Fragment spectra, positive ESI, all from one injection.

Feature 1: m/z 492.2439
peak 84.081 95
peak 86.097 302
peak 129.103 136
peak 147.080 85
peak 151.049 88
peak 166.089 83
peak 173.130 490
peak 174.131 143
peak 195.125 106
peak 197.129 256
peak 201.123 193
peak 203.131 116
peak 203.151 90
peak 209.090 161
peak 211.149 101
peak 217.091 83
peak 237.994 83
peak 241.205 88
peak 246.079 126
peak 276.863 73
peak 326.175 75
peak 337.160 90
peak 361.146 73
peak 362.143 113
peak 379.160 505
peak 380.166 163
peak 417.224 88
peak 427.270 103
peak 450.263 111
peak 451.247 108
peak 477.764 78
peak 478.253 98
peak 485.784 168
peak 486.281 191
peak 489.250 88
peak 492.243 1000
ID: Ion C21H35N5NaO7+, likely [M+Na]+ of C21H35N5O7; structure open. Likely class: Polypeptides. Another ion of the same compound would help confirm this. RT = 2.8 min.
Fragment ions: m/z 84.081 C5H10N+ | m/z 86.097 C5H12N+ | m/z 129.103 C6H13N2O+ | m/z 147.080 C10H11O+ | m/z 151.049 C5H8N2NaO2+ | m/z 211.149 C16H19+ | m/z 217.091 C5H14N4NaO4+ | m/z 361.146 C15H22N4NaO5+ (loss of C6H13NO2) | m/z 362.143 C14H21N5NaO5+ (loss of C7H14O2) | m/z 492.243 precursor

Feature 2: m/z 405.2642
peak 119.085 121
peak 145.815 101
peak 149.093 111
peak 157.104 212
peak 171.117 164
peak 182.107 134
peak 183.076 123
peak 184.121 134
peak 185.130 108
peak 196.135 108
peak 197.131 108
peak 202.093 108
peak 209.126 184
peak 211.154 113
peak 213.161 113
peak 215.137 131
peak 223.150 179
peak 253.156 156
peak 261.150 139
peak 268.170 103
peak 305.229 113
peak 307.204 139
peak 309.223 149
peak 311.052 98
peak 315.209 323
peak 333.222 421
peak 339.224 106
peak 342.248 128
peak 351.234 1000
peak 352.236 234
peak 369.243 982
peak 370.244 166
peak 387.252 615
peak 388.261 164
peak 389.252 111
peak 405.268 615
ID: Ion formula C24H37O5+; adduct and structure open. Likely class: Steroids and steroid derivatives. RT = 3.5 min.
Structure candidates for C24H36O5 [M+H]+, most likely first: 2beta,3beta-Dihydroxy-6-oxo-5alpha-chol-7-en-24-oic acid, CC(CCC(=O)O)C1CCC2C3=CC(=O)C4CC(O)C(O)CC4(C)C3CCC21C 5% | 6,7-diketolithocholic acid, CC(CCC(=O)O)C1CCC2C3C(=O)C(=O)C4CC(O)CCC4(C)C3CCC12C 4% | 3alpha-Hydroxy-1,7-dioxo-5beta-cholan-24-oic Acid, CC(CCC(=O)O)C1CCC2C3C(=O)CC4CC(O)CC(=O)C4(C)C3CCC12C 4% | something else 87%
Fragment ions: m/z 119.085 C9H11+ | m/z 171.117 C13H15+ | m/z 197.131 C15H17+ | m/z 261.150 C16H21O3+ (loss of C8H16O2) | m/z 305.229 C23H29+ (loss of CH8O5) | m/z 307.204 C22H27O+ (loss of C2H10O4) | m/z 309.223 C22H29O+ (loss of C2H8O4) | m/z 315.209 C24H27+ (loss of H10O5) | m/z 333.222 C24H29O+ (loss of H8O4) | m/z 351.234 C24H31O2+ (loss of 3 H2O) | m/z 369.243 C24H33O3+ (loss of 2 H2O) | m/z 387.252 C24H35O4+ (loss of H2O) | m/z 405.268 precursor

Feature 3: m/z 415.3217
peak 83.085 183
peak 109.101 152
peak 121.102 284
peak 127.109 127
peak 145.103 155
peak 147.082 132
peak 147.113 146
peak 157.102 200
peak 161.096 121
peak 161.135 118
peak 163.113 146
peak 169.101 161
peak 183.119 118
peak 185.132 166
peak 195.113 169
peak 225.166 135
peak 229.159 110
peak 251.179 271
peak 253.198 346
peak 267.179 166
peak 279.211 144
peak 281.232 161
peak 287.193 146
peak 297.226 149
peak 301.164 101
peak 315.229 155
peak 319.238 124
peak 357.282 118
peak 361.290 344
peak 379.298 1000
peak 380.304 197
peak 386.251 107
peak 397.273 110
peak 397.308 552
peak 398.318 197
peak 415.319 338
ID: Ion formula C27H43O3+; adduct and structure open. RT = 4.4 min.
Structure candidates, most likely first: Calcitetrol, C=C1C(=CC=C2CCCC3(C)C2CCC3C(C)CCC(O)C(C)(C)O)CC(O)CC1O as [M+H-H2O]+ 34% | CC1=C(C#CC2=CCCC3(C)C2CCC3C(C)CCCC(C)(C)O)CC(O)CC1O as [M+H]+ 4% | something else 62%
Fragment ions: m/z 83.085 C6H11+ | m/z 109.101 C8H13+ | m/z 121.102 C9H13+ | m/z 145.103 C11H13+ | m/z 147.082 C10H11O+ | m/z 157.102 C12H13+ | m/z 161.096 C11H13O+ | m/z 163.113 C11H15O+ | m/z 169.101 C13H13+ | m/z 183.119 C14H15+ | m/z 185.132 C14H17+ | m/z 225.166 C17H21+ (loss of C10H22O3) | m/z 229.159 C16H21O+ (loss of C11H22O2) | m/z 253.198 C19H25+ (loss of C8H18O3) | m/z 315.229 C21H31O2+ (loss of C6H12O) | m/z 357.282 C24H37O2+ (loss of C3H6O) | m/z 361.290 C27H37+ (loss of 3 H2O) | m/z 379.298 C27H39O+ (loss of 2 H2O) | m/z 397.308 C27H41O2+ (loss of H2O) | m/z 415.319 precursor

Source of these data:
Species: Homo sapiens
MS platform: impact
Clinical group: healthy
Extract: ethanol-water (9:1)
Material: feces
Method: C18 reverse phase, ESI positive, Maxis Impact HD
Time: day 2
Title: Malawi Legume Study
